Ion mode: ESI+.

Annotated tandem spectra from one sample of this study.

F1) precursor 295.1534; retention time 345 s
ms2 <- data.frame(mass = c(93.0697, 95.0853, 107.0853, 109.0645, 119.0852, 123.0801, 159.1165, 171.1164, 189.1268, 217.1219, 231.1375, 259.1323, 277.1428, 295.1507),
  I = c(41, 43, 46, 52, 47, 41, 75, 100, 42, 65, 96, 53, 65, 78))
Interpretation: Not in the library, but it fragments like Verrucarol (CC1=CC2OC3CC(O)C(C)(C2(CO)CC1)C31CO1) offset by +27.9949 = +CO. (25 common, 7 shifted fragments) Likely C16H22O5, observed as [M+H]+. The formula is firmer than the structure.
Peak formulas, by exact mass: 93.0697 C7H9+ | 95.0853 C7H11+ | 107.0853 C8H11+ (C8H12O5 lost) | 109.0645 C7H9O+ (C9H14O4 lost) | 119.0852 C9H11+ (C7H12O5 lost) | 123.0801 C8H11O+ (C8H12O4 lost) | 171.1164 C13H15+ (C3H8O5 lost) | 189.1268 C13H17O+ (C3H6O4 lost) | 217.1219 C14H17O2+ (C2H6O3 lost) | 231.1375 C15H19O2+ (CH2O2 + H2O lost) | 259.1323 C16H19O3+ (2 H2O lost) | 277.1428 C16H21O4+ (H2O lost) | 295.1507 C16H23O5+ (precursor)

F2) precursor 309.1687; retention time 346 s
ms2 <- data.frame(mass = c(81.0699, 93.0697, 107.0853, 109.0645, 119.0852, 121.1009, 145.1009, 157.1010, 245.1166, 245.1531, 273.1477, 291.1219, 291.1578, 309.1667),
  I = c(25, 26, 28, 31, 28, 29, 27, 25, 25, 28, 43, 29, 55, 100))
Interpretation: Unknown.

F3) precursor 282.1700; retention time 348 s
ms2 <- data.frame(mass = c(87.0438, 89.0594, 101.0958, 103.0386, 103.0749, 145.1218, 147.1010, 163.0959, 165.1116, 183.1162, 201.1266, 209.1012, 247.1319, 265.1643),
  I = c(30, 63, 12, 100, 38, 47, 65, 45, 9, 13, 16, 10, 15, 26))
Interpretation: C15H24NO4+; most likely C15H20O4 as [M+NH4]+. No structure assigned.
Peak formulas, by exact mass: 87.0438 C4H7O2+ (C11H17NO2 lost) | 101.0958 C6H13O+ (C9H11NO3 lost) | 103.0386 C4H7O3+ (C11H17NO lost) | 103.0749 C5H11O2+ (C10H13NO2 lost) | 145.1218 C8H17O2+ (C7H7NO2 lost) | 147.1010 C7H15O3+ (C8H9NO lost) | 163.0959 C7H15O4+ (C8H9N lost) | 165.1116 C7H17O4+ (C8H7N lost) | 183.1162 C14H15+ (CH9NO4 lost) | 201.1266 C14H17O+ (CH7NO3 lost) | 247.1319 C15H19O3+ (H2O + NH3 lost)

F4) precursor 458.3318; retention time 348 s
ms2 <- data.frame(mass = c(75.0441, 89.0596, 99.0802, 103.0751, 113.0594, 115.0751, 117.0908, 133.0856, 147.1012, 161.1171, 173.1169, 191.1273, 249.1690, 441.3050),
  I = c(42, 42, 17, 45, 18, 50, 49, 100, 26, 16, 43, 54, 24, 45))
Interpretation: C21H48NO9+; most likely C21H44O9 as [M+NH4]+. No structure assigned.
Peak formulas, by exact mass: 75.0441 C3H7O2+ | 89.0596 C4H9O2+ | 99.0802 C6H11O+ | 103.0751 C5H11O2+ | 113.0594 C6H9O2+ | 115.0751 C6H11O2+ | 117.0908 C6H13O2+ | 147.1012 C7H15O3+ | 161.1171 C8H17O3+ | 173.1169 C9H17O3+ | 191.1273 C9H19O4+ | 249.1690 C12H25O5+ | 441.3050 C21H45O9+ (NH3 lost)

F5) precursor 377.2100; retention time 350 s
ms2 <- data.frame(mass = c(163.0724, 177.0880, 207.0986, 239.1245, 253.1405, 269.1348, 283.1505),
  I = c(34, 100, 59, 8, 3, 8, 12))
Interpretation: Unassigned.

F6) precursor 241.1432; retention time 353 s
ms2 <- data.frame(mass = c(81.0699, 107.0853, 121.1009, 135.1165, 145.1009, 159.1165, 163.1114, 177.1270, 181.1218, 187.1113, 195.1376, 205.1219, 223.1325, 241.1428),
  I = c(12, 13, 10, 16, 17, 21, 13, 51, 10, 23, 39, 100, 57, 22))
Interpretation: Composition C13H21O4+; not identified further.
Peak formulas, by exact mass: 81.0699 C6H9+ (C7H12O4 lost) | 107.0853 C8H11+ (C5H10O4 lost) | 135.1165 C10H15+ (C3H6O4 lost) | 163.1114 C11H15O+ (C2H6O3 lost) | 177.1270 C12H17O+ (CH2O2 + H2O lost) | 181.1218 C11H17O2+ (C2H4O2 lost) | 187.1113 C13H15O+ (3 H2O lost) | 195.1376 C12H19O2+ (CH2O2 lost) | 205.1219 C13H17O2+ (2 H2O lost) | 223.1325 C13H19O3+ (H2O lost) | 241.1428 C13H21O4+ (precursor)

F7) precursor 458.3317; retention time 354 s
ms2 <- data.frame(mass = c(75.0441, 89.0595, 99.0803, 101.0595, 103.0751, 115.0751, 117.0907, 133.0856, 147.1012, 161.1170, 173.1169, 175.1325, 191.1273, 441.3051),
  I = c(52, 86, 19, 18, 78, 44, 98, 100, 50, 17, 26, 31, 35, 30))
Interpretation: C21H48NO9+; most likely C21H44O9 as [M+NH4]+. No structure assigned.
Peak formulas, by exact mass: 75.0441 C3H7O2+ | 89.0595 C4H9O2+ | 99.0803 C6H11O+ | 101.0595 C5H9O2+ | 103.0751 C5H11O2+ | 115.0751 C6H11O2+ | 117.0907 C6H13O2+ | 147.1012 C7H15O3+ | 161.1170 C8H17O3+ | 173.1169 C9H17O3+ | 175.1325 C9H19O3+ | 191.1273 C9H19O4+ | 441.3051 C21H45O9+ (NH3 lost)

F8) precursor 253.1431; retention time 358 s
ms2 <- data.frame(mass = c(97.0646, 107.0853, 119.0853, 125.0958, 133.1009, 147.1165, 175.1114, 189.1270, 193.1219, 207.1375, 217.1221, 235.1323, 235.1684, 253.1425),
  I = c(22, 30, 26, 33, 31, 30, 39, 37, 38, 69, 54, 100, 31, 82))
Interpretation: C14H21O4+; most likely C14H20O4 as [M+H]+. No structure assigned.
Peak formulas, by exact mass: 97.0646 C6H9O+ (C8H12O3 lost) | 107.0853 C8H11+ (C6H10O4 lost) | 119.0853 C9H11+ (C5H10O4 lost) | 125.0958 C8H13O+ (C6H8O3 lost) | 147.1165 C11H15+ (C3H6O4 lost) | 175.1114 C12H15O+ (C2H6O3 lost) | 189.1270 C13H17O+ (CH2O2 + H2O lost) | 193.1219 C12H17O2+ (C2H4O2 lost) | 207.1375 C13H19O2+ (CH2O2 lost) | 217.1221 C14H17O2+ (2 H2O lost) | 235.1323 C14H19O3+ (H2O lost) | 253.1425 C14H21O4+ (precursor)

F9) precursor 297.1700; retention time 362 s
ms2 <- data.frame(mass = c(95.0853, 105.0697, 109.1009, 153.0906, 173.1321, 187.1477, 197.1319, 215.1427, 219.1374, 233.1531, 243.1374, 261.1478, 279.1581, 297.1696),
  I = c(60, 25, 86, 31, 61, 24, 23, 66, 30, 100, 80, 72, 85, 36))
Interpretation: Composition C16H25O5+; not identified further.
Peak formulas, by exact mass: 95.0853 C7H11+ | 105.0697 C8H9+ (C8H16O5 lost) | 109.1009 C8H13+ (C8H12O5 lost) | 153.0906 C9H13O2+ (C7H12O3 lost) | 173.1321 C13H17+ (C3H8O5 lost) | 187.1477 C14H19+ (C2H6O5 lost) | 197.1319 C15H17+ (CH8O5 lost) | 215.1427 C15H19O+ (CH6O4 lost) | 219.1374 C14H19O2+ (C2H6O3 lost) | 233.1531 C15H21O2+ (CH2O2 + H2O lost) | 243.1374 C16H19O2+ (3 H2O lost) | 261.1478 C16H21O3+ (2 H2O lost) | 279.1581 C16H23O4+ (H2O lost) | 297.1696 C16H25O5+ (precursor)

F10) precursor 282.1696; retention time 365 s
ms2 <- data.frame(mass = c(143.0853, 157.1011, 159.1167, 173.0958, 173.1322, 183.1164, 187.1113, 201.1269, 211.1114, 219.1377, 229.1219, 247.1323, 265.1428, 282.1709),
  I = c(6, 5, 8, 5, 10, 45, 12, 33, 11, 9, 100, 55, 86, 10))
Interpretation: C15H24NO4+; most likely C15H20O4 as [M+NH4]+. No structure assigned. Class: Prenol lipids.
Peak formulas, by exact mass: 143.0853 C11H11+ (C4H13NO4 lost) | 157.1011 C12H13+ (C3H11NO4 lost) | 173.0958 C12H13O+ (C3H11NO3 lost) | 173.1322 C13H17+ (C2H7NO4 lost) | 183.1164 C14H15+ (CH9NO4 lost) | 187.1113 C13H15O+ (C2H9NO3 lost) | 201.1269 C14H17O+ (CH7NO3 lost) | 211.1114 C15H15O+ (H9NO3 lost) | 219.1377 C14H19O2+ (CH5NO2 lost) | 229.1219 C15H17O2+ (2 H2O + NH3 lost) | 247.1323 C15H19O3+ (H2O + NH3 lost) | 265.1428 C15H21O4+ (NH3 lost) | 282.1709 C15H24NO4+ (precursor)

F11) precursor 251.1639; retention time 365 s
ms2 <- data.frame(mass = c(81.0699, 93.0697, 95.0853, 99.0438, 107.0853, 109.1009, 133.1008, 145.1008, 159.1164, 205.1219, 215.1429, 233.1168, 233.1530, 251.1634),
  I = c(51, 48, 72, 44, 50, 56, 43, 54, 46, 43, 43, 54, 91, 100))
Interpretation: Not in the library, but it fragments like Damsin (C=C1C(=O)OC2C1CCC(C)C1CCC(=O)C12C) offset by +2.0157 = +H2. (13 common, 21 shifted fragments) Ion C15H23O3+, neutral C15H22O3. The formula is firmer than the structure.
Peak formulas, by exact mass: 81.0699 C6H9+ (C9H14O3 lost) | 93.0697 C7H9+ (C8H14O3 lost) | 95.0853 C7H11+ (C8H12O3 lost) | 107.0853 C8H11+ (C7H12O3 lost) | 109.1009 C8H13+ (C7H10O3 lost) | 215.1429 C15H19O+ (2 H2O lost) | 233.1530 C15H21O2+ (H2O lost) | 251.1634 C15H23O3+ (precursor)

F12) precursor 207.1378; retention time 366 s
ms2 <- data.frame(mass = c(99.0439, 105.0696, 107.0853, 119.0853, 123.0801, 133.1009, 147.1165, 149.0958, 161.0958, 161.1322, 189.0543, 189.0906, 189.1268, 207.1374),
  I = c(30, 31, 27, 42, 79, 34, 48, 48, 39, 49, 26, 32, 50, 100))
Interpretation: Composition C13H19O2+; not identified further.
Possible structures for C13H18O2 [M+H]+ (probability): 4-Oxo-b-ionone, CC(=O)C=CC1=C(C)C(=O)CCC1(C)C: 7% | 3,5,5-trimethyl-4-[(E)-3-oxobut-1-enyl]cyclohex-2-en-1-one, CC(=O)C=CC1C(C)=CC(=O)CC1(C)C: 5% | CC1=CCC2(O1)C(C)=CC(=O)CC2(C)C: 5% | none of these: 83%
Peak formulas, by exact mass: 99.0439 C5H7O2+ (C8H12 lost) | 105.0696 C8H9+ (C5H10O2 lost) | 107.0853 C8H11+ (C5H8O2 lost) | 119.0853 C9H11+ (C4H8O2 lost) | 123.0801 C8H11O+ (C5H8O lost) | 147.1165 C11H15+ (C2H4O2 lost) | 149.0958 C10H13O+ (C3H6O lost) | 161.0958 C11H13O+ (C2H6O lost) | 161.1322 C12H17+ (CH2O2 lost) | 189.1268 C13H17O+ (H2O lost) | 207.1374 C13H19O2+ (precursor)

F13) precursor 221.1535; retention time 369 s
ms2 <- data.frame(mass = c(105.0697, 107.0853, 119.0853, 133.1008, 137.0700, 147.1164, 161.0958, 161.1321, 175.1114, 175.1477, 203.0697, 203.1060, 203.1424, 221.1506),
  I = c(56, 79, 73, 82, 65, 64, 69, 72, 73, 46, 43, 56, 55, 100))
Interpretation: Not annotated.

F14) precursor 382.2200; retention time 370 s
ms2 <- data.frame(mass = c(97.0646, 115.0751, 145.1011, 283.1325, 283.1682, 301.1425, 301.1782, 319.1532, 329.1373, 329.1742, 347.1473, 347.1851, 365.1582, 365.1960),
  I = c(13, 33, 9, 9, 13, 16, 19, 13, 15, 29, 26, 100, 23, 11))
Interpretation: C20H32NO6+; most likely C20H28O6 as [M+NH4]+. No structure assigned.
Peak formulas, by exact mass: 97.0646 C6H9O+ | 115.0751 C6H11O2+ | 283.1325 C18H19O3+ (C2H13NO3 lost) | 283.1682 C19H23O2+ (CH9NO4 lost) | 301.1425 C18H21O4+ (C2H11NO2 lost) | 301.1782 C19H25O3+ (CH7NO3 lost) | 319.1532 C18H23O5+ (C2H9NO lost) | 329.1742 C20H25O4+ (2 H2O + NH3 lost) | 347.1851 C20H27O5+ (H2O + NH3 lost) | 365.1960 C20H29O6+ (NH3 lost)

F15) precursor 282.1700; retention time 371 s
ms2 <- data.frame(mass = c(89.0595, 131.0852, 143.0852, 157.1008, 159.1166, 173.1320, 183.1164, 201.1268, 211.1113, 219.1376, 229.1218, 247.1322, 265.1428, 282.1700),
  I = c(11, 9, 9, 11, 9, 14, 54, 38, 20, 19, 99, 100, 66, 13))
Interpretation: C15H24NO4+; most likely C15H20O4 as [M+NH4]+. No structure assigned. Class: Prenol lipids.
Peak formulas, by exact mass: 131.0852 C10H11+ (C5H13NO4 lost) | 143.0852 C11H11+ (C4H13NO4 lost) | 157.1008 C12H13+ (C3H11NO4 lost) | 173.1320 C13H17+ (C2H7NO4 lost) | 183.1164 C14H15+ (CH9NO4 lost) | 201.1268 C14H17O+ (CH7NO3 lost) | 211.1113 C15H15O+ (H9NO3 lost) | 219.1376 C14H19O2+ (CH5NO2 lost) | 229.1218 C15H17O2+ (2 H2O + NH3 lost) | 247.1322 C15H19O3+ (H2O + NH3 lost) | 265.1428 C15H21O4+ (NH3 lost) | 282.1700 C15H24NO4+ (precursor)

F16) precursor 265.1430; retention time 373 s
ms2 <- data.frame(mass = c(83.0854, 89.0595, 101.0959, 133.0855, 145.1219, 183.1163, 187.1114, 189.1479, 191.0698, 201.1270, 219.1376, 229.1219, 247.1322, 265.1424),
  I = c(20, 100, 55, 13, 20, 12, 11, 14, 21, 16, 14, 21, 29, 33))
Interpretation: Composition C15H21O4+; not identified further.
Peak formulas, by exact mass: 83.0854 C6H11+ (C9H10O4 lost) | 101.0959 C6H13O+ (C9H8O3 lost) | 145.1219 C8H17O2+ (C7H4O2 lost) | 183.1163 C14H15+ (CH6O4 lost) | 187.1114 C13H15O+ (C2H6O3 lost) | 191.0698 C11H11O3+ (C4H10O lost) | 201.1270 C14H17O+ (CH2O2 + H2O lost) | 219.1376 C14H19O2+ (CH2O2 lost) | 229.1219 C15H17O2+ (2 H2O lost) | 247.1322 C15H19O3+ (H2O lost) | 265.1424 C15H21O4+ (precursor)

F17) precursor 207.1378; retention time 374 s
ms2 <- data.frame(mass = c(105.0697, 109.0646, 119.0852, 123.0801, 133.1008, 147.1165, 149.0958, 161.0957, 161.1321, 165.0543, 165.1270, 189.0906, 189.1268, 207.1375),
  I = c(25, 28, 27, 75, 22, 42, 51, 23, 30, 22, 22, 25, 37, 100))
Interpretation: Composition C13H19O2+; not identified further.
Possible structures for C13H18O2 [M+H]+ (probability): 4-Oxo-b-ionone, CC(=O)C=CC1=C(C)C(=O)CCC1(C)C: 7% | 3,5,5-trimethyl-4-[(E)-3-oxobut-1-enyl]cyclohex-2-en-1-one, CC(=O)C=CC1C(C)=CC(=O)CC1(C)C: 5% | CC1=CCC2(O1)C(C)=CC(=O)CC2(C)C: 5% | none of these: 83%
Peak formulas, by exact mass: 105.0697 C8H9+ (C5H10O2 lost) | 109.0646 C7H9O+ (C6H10O lost) | 119.0852 C9H11+ (C4H8O2 lost) | 123.0801 C8H11O+ (C5H8O lost) | 147.1165 C11H15+ (C2H4O2 lost) | 149.0958 C10H13O+ (C3H6O lost) | 161.0957 C11H13O+ (C2H6O lost) | 161.1321 C12H17+ (CH2O2 lost) | 165.1270 C11H17O+ (C2H2O lost) | 189.1268 C13H17O+ (H2O lost) | 207.1375 C13H19O2+ (precursor)

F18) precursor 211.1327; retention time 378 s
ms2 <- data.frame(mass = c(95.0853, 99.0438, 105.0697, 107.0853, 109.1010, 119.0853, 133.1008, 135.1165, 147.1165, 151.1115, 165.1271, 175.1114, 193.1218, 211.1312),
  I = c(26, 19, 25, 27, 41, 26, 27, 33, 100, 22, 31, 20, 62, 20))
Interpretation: Composition C12H19O3+; not identified further.
Peak formulas, by exact mass: 95.0853 C7H11+ (C5H8O3 lost) | 99.0438 C5H7O2+ (C7H12O lost) | 105.0697 C8H9+ (C4H10O3 lost) | 107.0853 C8H11+ (C4H8O3 lost) | 109.1010 C8H13+ (C4H6O3 lost) | 119.0853 C9H11+ (C3H8O3 lost) | 135.1165 C10H15+ (C2H4O3 lost) | 147.1165 C11H15+ (CH2O2 + H2O lost) | 151.1115 C10H15O+ (C2H4O2 lost) | 165.1271 C11H17O+ (CH2O2 lost) | 175.1114 C12H15O+ (2 H2O lost) | 193.1218 C12H17O2+ (H2O lost) | 211.1312 C12H19O3+ (precursor)

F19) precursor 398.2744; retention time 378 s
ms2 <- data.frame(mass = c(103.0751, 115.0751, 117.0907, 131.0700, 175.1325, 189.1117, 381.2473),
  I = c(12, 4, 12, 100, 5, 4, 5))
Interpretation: C18H40NO8+; most likely C18H36O8 as [M+NH4]+. No structure assigned. Class: Organooxygen compounds.
Possible structures for C18H36O8 [M+NH4]+ (probability): CC(O)COC(C)COC(C)COC(C)COC(C)COC(C)C(=O)O (in silico): 14% | CC(O)COC(C)COC(C)COC(C)C(=O)OC(C)COC(C)CO: 5% | none of these: 81%
Peak formulas, by exact mass: 103.0751 C5H11O2+ | 117.0907 C6H13O2+ | 131.0700 C6H11O3+ | 175.1325 C9H19O3+ | 189.1117 C9H17O4+ | 381.2473 C18H37O8+ (NH3 lost)

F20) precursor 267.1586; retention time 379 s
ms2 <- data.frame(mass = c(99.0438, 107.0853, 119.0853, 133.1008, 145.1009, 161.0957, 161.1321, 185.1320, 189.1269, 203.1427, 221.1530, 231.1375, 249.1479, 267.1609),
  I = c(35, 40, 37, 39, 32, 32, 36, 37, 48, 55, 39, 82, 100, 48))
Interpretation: Composition C15H23O4+; not identified further.
Peak formulas, by exact mass: 99.0438 C5H7O2+ (C10H16O2 lost) | 107.0853 C8H11+ (C7H12O4 lost) | 119.0853 C9H11+ (C6H12O4 lost) | 161.0957 C11H13O+ (C4H10O3 lost) | 161.1321 C12H17+ (C3H6O4 lost) | 185.1320 C14H17+ (CH6O4 lost) | 189.1269 C13H17O+ (C2H6O3 lost) | 203.1427 C14H19O+ (CH2O2 + H2O lost) | 221.1530 C14H21O2+ (CH2O2 lost) | 231.1375 C15H19O2+ (2 H2O lost) | 249.1479 C15H21O3+ (H2O lost) | 267.1609 C15H23O4+ (precursor)

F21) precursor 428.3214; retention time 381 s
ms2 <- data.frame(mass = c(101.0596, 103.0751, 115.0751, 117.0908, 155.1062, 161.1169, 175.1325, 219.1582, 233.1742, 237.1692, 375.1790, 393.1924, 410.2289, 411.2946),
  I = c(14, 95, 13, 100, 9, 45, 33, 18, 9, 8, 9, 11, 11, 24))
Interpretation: C20H46NO8+; most likely C20H42O8 as [M+NH4]+. No structure assigned.
Peak formulas, by exact mass: 101.0596 C5H9O2+ | 103.0751 C5H11O2+ | 115.0751 C6H11O2+ | 117.0908 C6H13O2+ | 155.1062 C9H15O2+ | 161.1169 C8H17O3+ | 175.1325 C9H19O3+ | 219.1582 C11H23O4+ | 233.1742 C12H25O4+ (C8H21NO4 lost) | 237.1692 C11H25O5+ (C9H21NO3 lost) | 411.2946 C20H43O8+ (NH3 lost)

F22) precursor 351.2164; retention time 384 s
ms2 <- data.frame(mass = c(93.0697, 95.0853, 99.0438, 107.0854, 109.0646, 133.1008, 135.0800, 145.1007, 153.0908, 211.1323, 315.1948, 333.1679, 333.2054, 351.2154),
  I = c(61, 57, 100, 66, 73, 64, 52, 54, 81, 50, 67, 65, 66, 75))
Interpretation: Composition C20H31O5+; not identified further.
Peak formulas, by exact mass: 93.0697 C7H9+ | 95.0853 C7H11+ | 99.0438 C5H7O2+ | 107.0854 C8H11+ | 109.0646 C7H9O+ | 135.0800 C9H11O+ | 153.0908 C9H13O2+ (C11H18O3 lost) | 211.1323 C12H19O3+ (C8H12O2 lost) | 315.1948 C20H27O3+ (2 H2O lost) | 333.2054 C20H29O4+ (H2O lost) | 351.2154 C20H31O5+ (precursor)

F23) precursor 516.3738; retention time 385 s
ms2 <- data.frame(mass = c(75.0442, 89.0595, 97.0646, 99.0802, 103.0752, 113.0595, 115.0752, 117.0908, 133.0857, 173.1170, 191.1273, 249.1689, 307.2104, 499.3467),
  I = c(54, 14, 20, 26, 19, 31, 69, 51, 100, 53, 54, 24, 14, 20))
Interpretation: C24H54NO10+; most likely C24H50O10 as [M+NH4]+. No structure assigned.
Peak formulas, by exact mass: 75.0442 C3H7O2+ | 89.0595 C4H9O2+ | 97.0646 C6H9O+ | 99.0802 C6H11O+ | 103.0752 C5H11O2+ | 113.0595 C6H9O2+ | 115.0752 C6H11O2+ | 117.0908 C6H13O2+ | 173.1170 C9H17O3+ | 191.1273 C9H19O4+ | 249.1689 C12H25O5+ | 499.3467 C24H51O10+ (NH3 lost)

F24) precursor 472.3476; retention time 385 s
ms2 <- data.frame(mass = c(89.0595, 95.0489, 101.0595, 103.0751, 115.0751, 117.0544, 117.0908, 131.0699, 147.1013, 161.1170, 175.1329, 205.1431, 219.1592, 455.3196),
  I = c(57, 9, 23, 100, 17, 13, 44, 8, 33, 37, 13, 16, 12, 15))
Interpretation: C22H50NO9+; most likely C22H46O9 as [M+NH4]+. No structure assigned. Class: Organooxygen compounds.
Possible structures for C22H46O9 [M+NH4]+ (probability): OCCCOCCCOCCCOCCCOCCCOCCCOCCOCCO (in silico): 9% | CC(CO)OCC(C)OCC(C)OCC(C)OCC(C)OCC(C)OCCOCCO (in silico): 3% | none of these: 88%
Peak formulas, by exact mass: 89.0595 C4H9O2+ | 95.0489 C6H7O+ | 101.0595 C5H9O2+ | 103.0751 C5H11O2+ | 115.0751 C6H11O2+ | 117.0544 C5H9O3+ | 117.0908 C6H13O2+ | 131.0699 C6H11O3+ | 147.1013 C7H15O3+ | 161.1170 C8H17O3+ | 175.1329 C9H19O3+ | 205.1431 C10H21O4+ | 219.1592 C11H23O4+ | 455.3196 C22H47O9+ (NH3 lost)

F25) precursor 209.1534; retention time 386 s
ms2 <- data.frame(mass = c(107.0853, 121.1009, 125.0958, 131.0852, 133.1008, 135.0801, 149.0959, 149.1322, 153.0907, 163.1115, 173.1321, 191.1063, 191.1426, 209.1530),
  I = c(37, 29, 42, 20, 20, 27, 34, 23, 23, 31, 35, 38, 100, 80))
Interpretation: Composition C13H21O2+; not identified further.
Possible structures for C13H20O2 [M+H]+ (probability): CC(=O)C=CC12OC1(C)CCCC2(C)C: 11% | 3,3,5-trimethyl-4-[(E)-3-oxobut-1-enyl]cyclohexan-1-one, CC(=O)C=CC1C(C)CC(=O)CC1(C)C: 3% | none of these: 86%
Peak formulas, by exact mass: 107.0853 C8H11+ (C5H10O2 lost) | 125.0958 C8H13O+ (C5H8O lost) | 131.0852 C10H11+ (C3H10O2 lost) | 135.0801 C9H11O+ (C4H10O lost) | 149.0959 C10H13O+ (C3H8O lost) | 149.1322 C11H17+ (C2H4O2 lost) | 153.0907 C9H13O2+ (C4H8 lost) | 163.1115 C11H15O+ (C2H6O lost) | 173.1321 C13H17+ (2 H2O lost) | 191.1426 C13H19O+ (H2O lost) | 209.1530 C13H21O2+ (precursor)

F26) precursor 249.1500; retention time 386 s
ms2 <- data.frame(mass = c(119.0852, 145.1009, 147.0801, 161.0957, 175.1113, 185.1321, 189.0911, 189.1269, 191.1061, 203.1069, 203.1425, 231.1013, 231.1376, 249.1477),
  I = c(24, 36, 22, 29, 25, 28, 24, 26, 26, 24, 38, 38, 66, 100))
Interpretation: Composition C15H21O3+; not identified further. Class: Prenol lipids.
Possible structures for C15H20O3 [M+H]+ (probability): Damsin, C=C1C(=O)OC2C1CCC(C)C1CCC(=O)C12C: 9% | parthenolide, C=C1C(=O)OC2C1CCC(C)=CCCC1(C)OC21: 8% | none of these: 83%
Peak formulas, by exact mass: 119.0852 C9H11+ (C6H10O3 lost) | 147.0801 C10H11O+ (C5H10O2 lost) | 161.0957 C11H13O+ (C4H8O2 lost) | 175.1113 C12H15O+ (C3H6O2 lost) | 185.1321 C14H17+ (CH2O2 + H2O lost) | 189.0911 C12H13O2+ (C3H8O lost) | 189.1269 C13H17O+ (C2H4O2 lost) | 191.1061 C12H15O2+ (C3H6O lost) | 203.1069 C13H15O2+ (C2H6O lost) | 203.1425 C14H19O+ (CH2O2 lost) | 231.1376 C15H19O2+ (H2O lost) | 249.1477 C15H21O3+ (precursor)

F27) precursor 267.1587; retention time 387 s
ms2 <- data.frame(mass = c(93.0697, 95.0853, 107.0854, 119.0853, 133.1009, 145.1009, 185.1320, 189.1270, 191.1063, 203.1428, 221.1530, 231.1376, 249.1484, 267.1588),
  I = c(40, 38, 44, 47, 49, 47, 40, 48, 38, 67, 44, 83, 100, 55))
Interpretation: Composition C15H23O4+; not identified further. Class: Prenol lipids.
Peak formulas, by exact mass: 93.0697 C7H9+ (C8H14O4 lost) | 95.0853 C7H11+ (C8H12O4 lost) | 107.0854 C8H11+ (C7H12O4 lost) | 119.0853 C9H11+ (C6H12O4 lost) | 185.1320 C14H17+ (CH6O4 lost) | 189.1270 C13H17O+ (C2H6O3 lost) | 191.1063 C12H15O2+ (C3H8O2 lost) | 203.1428 C14H19O+ (CH2O2 + H2O lost) | 221.1530 C14H21O2+ (CH2O2 lost) | 231.1376 C15H19O2+ (2 H2O lost) | 249.1484 C15H21O3+ (H2O lost) | 267.1588 C15H23O4+ (precursor)

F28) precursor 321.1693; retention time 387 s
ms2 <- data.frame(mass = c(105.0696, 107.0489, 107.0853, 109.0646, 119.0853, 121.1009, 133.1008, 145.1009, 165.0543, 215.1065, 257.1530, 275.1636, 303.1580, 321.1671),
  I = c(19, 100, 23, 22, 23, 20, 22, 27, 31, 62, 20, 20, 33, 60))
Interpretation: Composition C18H25O5+; not identified further.
Peak formulas, by exact mass: 105.0696 C8H9+ | 107.0489 C7H7O+ | 107.0853 C8H11+ | 109.0646 C7H9O+ | 119.0853 C9H11+ | 165.0543 C9H9O3+ (C9H16O2 lost) | 215.1065 C14H15O2+ (C4H10O3 lost) | 257.1530 C17H21O2+ (CH2O2 + H2O lost) | 275.1636 C17H23O3+ (CH2O2 lost) | 303.1580 C18H23O4+ (H2O lost) | 321.1671 C18H25O5+ (precursor)

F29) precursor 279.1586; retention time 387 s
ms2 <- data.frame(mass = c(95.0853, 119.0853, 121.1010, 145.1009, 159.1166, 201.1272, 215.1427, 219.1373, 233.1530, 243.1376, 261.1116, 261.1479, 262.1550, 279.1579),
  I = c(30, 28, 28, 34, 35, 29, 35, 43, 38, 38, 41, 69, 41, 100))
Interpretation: Composition C16H23O4+; not identified further.
Peak formulas, by exact mass: 95.0853 C7H11+ (C9H12O4 lost) | 119.0853 C9H11+ (C7H12O4 lost) | 201.1272 C14H17O+ (C2H6O3 lost) | 215.1427 C15H19O+ (CH2O2 + H2O lost) | 219.1373 C14H19O2+ (C2H4O2 lost) | 233.1530 C15H21O2+ (CH2O2 lost) | 243.1376 C16H19O2+ (2 H2O lost) | 261.1479 C16H21O3+ (H2O lost) | 262.1550 C16H22O3+• | 279.1579 C16H23O4+ (precursor)

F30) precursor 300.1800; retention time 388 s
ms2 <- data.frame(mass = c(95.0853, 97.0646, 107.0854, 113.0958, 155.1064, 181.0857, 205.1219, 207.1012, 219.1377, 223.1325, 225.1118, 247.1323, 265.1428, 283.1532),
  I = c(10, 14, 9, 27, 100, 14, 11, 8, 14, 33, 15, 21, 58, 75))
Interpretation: C15H26NO5+; most likely C15H22O5 as [M+NH4]+. No structure assigned.
Peak formulas, by exact mass: 95.0853 C7H11+ | 97.0646 C6H9O+ | 107.0854 C8H11+ (C7H15NO5 lost) | 113.0958 C7H13O+ (C8H13NO4 lost) | 155.1064 C9H15O2+ (C6H11NO3 lost) | 181.0857 C10H13O3+ (C5H13NO2 lost) | 205.1219 C13H17O2+ (C2H9NO3 lost) | 207.1012 C12H15O3+ (C3H11NO2 lost) | 219.1377 C14H19O2+ (CH7NO3 lost) | 223.1325 C13H19O3+ (C2H7NO2 lost) | 225.1118 C12H17O4+ (C3H9NO lost) | 247.1323 C15H19O3+ (2 H2O + NH3 lost) | 265.1428 C15H21O4+ (H2O + NH3 lost) | 283.1532 C15H23O5+ (NH3 lost)

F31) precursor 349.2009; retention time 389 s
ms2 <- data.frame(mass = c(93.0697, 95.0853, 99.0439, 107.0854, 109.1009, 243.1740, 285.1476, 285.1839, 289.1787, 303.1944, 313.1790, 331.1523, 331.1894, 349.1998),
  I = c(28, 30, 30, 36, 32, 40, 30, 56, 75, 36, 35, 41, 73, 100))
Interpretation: Composition C20H29O5+; not identified further.
Peak formulas, by exact mass: 93.0697 C7H9+ | 95.0853 C7H11+ | 99.0439 C5H7O2+ | 107.0854 C8H11+ | 109.1009 C8H13+ | 243.1740 C17H23O+ (C3H6O4 lost) | 285.1476 C18H21O3+ (C2H8O2 lost) | 285.1839 C19H25O2+ (CH2O2 + H2O lost) | 289.1787 C18H25O3+ (C2H4O2 lost) | 303.1944 C19H27O3+ (CH2O2 lost) | 313.1790 C20H25O3+ (2 H2O lost) | 331.1894 C20H27O4+ (H2O lost) | 349.1998 C20H29O5+ (precursor)

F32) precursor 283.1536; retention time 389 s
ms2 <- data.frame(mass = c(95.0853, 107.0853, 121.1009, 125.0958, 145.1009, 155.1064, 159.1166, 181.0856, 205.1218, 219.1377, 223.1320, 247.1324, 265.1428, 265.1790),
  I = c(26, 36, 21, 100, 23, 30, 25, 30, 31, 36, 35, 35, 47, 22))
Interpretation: Composition C15H23O5+; not identified further.
Peak formulas, by exact mass: 95.0853 C7H11+ (C8H12O5 lost) | 107.0853 C8H11+ (C7H12O5 lost) | 125.0958 C8H13O+ (C7H10O4 lost) | 155.1064 C9H15O2+ (C6H8O3 lost) | 181.0856 C10H13O3+ (C5H10O2 lost) | 205.1218 C13H17O2+ (C2H6O3 lost) | 219.1377 C14H19O2+ (CH2O2 + H2O lost) | 223.1320 C13H19O3+ (C2H4O2 lost) | 247.1324 C15H19O3+ (2 H2O lost) | 265.1428 C15H21O4+ (H2O lost)

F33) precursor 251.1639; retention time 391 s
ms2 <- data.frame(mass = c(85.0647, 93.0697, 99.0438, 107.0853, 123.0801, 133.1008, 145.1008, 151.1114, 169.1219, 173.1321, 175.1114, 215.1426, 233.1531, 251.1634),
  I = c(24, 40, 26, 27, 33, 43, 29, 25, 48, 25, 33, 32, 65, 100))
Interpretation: C15H23O3+; most likely C15H22O3 as [M+H]+. No structure assigned.
Peak formulas, by exact mass: 85.0647 C5H9O+ (C10H14O2 lost) | 93.0697 C7H9+ (C8H14O3 lost) | 99.0438 C5H7O2+ (C10H16O lost) | 107.0853 C8H11+ (C7H12O3 lost) | 123.0801 C8H11O+ (C7H12O2 lost) | 151.1114 C10H15O+ (C5H8O2 lost) | 169.1219 C10H17O2+ (C5H6O lost) | 173.1321 C13H17+ (C2H6O3 lost) | 175.1114 C12H15O+ (C3H8O2 lost) | 215.1426 C15H19O+ (2 H2O lost) | 233.1531 C15H21O2+ (H2O lost) | 251.1634 C15H23O3+ (precursor)
